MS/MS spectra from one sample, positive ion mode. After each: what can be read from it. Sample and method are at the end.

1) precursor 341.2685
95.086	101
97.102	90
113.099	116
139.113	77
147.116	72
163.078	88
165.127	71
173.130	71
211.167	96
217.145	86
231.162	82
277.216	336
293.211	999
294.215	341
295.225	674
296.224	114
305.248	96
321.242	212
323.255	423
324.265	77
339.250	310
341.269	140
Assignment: Likely formula C20H36O4 ([M+H]+, ion C20H37O4+). Estimated probability 0.92. RT = 409 s.
Peak assignments: 341.269 precursor; 323.255 C20H35O3+ (H2O lost); 305.248 C20H33O2+ (2 H2O lost); 295.225 C18H31O3+ (C2H6O lost); 293.211 C18H29O3+ (C2H8O lost); 277.216 C18H29O2+ (C2H8O2 lost); 217.145 C11H21O4+ (C9H16 lost); 165.127 C11H17O+ (C9H20O3 lost); 147.116 C11H15+ (C9H22O4 lost); 97.102 C7H13+; 95.086 C7H11+

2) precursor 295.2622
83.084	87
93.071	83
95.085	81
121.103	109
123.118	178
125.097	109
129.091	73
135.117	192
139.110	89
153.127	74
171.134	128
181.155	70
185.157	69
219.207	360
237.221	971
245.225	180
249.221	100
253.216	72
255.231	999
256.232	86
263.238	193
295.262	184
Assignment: The ion is C19H35O2+. Estimated probability 1.00. RT = 430 s.
Peak assignments: 295.262 precursor; 263.238 C18H31O+ (CH4O lost); 255.231 C16H31O2+ (C3H4 lost); 253.216 C16H29O2+ (C3H6 lost); 249.221 C17H29O+ (C2H6O lost); 245.225 C18H29+ (CH6O2 lost); 237.221 C16H29O+ (C3H6O lost); 153.127 C10H17O+ (C9H18O lost); 139.110 C9H15O+ (C10H20O lost); 135.117 C10H15+ (C9H20O2 lost); 129.091 C7H13O2+ (C12H22 lost); 125.097 C8H13O+ (C11H22O lost); 95.085 C7H11+

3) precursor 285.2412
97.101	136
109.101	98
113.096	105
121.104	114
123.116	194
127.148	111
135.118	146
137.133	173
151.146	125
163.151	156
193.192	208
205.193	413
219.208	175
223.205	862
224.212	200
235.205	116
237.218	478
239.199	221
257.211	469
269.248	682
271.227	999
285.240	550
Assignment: Best ion formula, uncertain: C17H33O3+. Estimated probability 0.66. RT = 417 s.
Peak assignments: 285.240 precursor; 271.227 C16H31O3+ (CH2 lost); 257.211 C15H29O3+ (C2H4 lost); 239.199 C15H27O2+ (C2H6O lost); 235.205 C16H27O+ (CH6O2 lost); 223.205 C15H27O+ (C2H6O2 lost); 205.193 C15H25+ (C2H8O3 lost); 137.133 C10H17+ (C7H16O3 lost); 127.148 C9H19+ (C8H14O3 lost); 123.116 C9H15+ (C8H18O3 lost); 113.096 C7H13O+ (C10H20O2 lost); 109.101 C8H13+ (C9H20O3 lost); 97.101 C7H13+ (C10H20O3 lost)

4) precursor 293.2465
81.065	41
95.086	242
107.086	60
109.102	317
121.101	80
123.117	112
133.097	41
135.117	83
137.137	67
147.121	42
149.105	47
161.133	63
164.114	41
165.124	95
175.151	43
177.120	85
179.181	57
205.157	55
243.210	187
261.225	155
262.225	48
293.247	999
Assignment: The ion is C19H33O2+. Estimated probability 0.99. RT = 412 s.
Peak assignments: 293.247 precursor; 243.210 C18H27+ (CH6O2 lost); 205.157 C14H21O+ (C5H12O lost); 161.133 C12H17+ (C7H16O2 lost); 135.117 C10H15+ (C9H18O2 lost); 123.117 C9H15+ (C10H18O2 lost); 121.101 C9H13+ (C10H20O2 lost); 109.102 C8H13+ (C11H20O2 lost); 107.086 C8H11+ (C11H22O2 lost); 95.086 C7H11+ (C12H22O2 lost)

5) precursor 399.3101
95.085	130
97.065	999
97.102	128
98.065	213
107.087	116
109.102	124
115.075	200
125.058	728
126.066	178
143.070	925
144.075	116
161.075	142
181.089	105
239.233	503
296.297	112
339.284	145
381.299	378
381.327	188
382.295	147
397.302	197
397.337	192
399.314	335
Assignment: The ion is C23H43O5+. Estimated probability 0.98. RT = 466 s.
Peak assignments: 399.314 precursor; 381.299 C23H41O4+ (H2O lost); 143.070 C7H11O3+; 125.058 C7H9O2+; 115.075 C6H11O2+; 97.102 C7H13+; 97.065 C6H9O+; 95.085 C7H11+

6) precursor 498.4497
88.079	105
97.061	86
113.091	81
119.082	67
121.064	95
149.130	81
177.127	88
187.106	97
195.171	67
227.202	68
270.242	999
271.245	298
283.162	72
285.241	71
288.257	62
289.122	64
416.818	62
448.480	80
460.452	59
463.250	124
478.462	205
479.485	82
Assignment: The ion is C30H60NO4+. Estimated probability 0.97. RT = 547 s.
Peak assignments: 285.241 C17H33O3+; 270.242 C16H32NO2+; 227.202 C14H27O2+; 177.127 C12H17O+; 121.064 C8H9O+

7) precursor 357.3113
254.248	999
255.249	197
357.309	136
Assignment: Likely formula C20H40N2O3 ([M+H]+, ion C20H41N2O3+). Likely class: Carboxylic acids and derivatives. Estimated probability 0.92. RT = 297 s.
Structure candidates for C20H40N2O3 [M+H]+, most likely first: carboxymethyl-dimethyl-[3-(tridecanoylamino)propyl]azanium, CCCCCCCCCCCCC(=O)NCCC[N+](C)(C)CC(=O)[O-] (29%); carboxymethyl-[4-(dodecylamino)-4-oxobutyl]-dimethylazanium, CCCCCCCCCCCCNC(=O)CCC[N+](C)(C)CC(=O)[O-] (3%); something else (68%)
Peak assignments: 357.309 precursor; 254.248 C16H32NO+ (C4H9NO2 lost)

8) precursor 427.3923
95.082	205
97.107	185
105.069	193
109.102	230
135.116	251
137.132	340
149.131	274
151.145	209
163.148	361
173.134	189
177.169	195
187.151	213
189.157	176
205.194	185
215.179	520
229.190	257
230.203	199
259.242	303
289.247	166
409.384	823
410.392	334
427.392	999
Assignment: The ion is C30H51O+. Estimated probability 1.00. RT = 579 s.
Peak assignments: 427.392 precursor; 409.384 C30H49+ (H2O lost); 259.242 C19H31+ (C11H20O lost); 215.179 C16H23+; 205.194 C15H25+; 163.148 C12H19+; 149.131 C11H17+; 137.132 C10H17+; 135.116 C10H15+; 109.102 C8H13+; 105.069 C8H9+

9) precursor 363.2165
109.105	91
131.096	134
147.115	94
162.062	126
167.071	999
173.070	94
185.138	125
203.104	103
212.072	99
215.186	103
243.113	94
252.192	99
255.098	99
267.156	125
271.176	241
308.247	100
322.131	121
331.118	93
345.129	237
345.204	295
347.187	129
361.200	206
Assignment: The ion is C21H31O5+. Estimated probability 0.95. RT = 255 s.
Peak assignments: 347.187 C20H27O5+ (CH4 lost); 345.204 C21H29O4+ (H2O lost); 203.104 C13H15O2+ (C8H16O3 lost); 167.071 C9H11O3+ (C12H20O2 lost)

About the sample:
Organism: Homo sapiens
MS platform: maXis
Preparation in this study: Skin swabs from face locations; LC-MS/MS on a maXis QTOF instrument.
Run details: treatment: Colgate facial cleanser; material: facial skin swab; time: day 1, 8 hours after first use
Data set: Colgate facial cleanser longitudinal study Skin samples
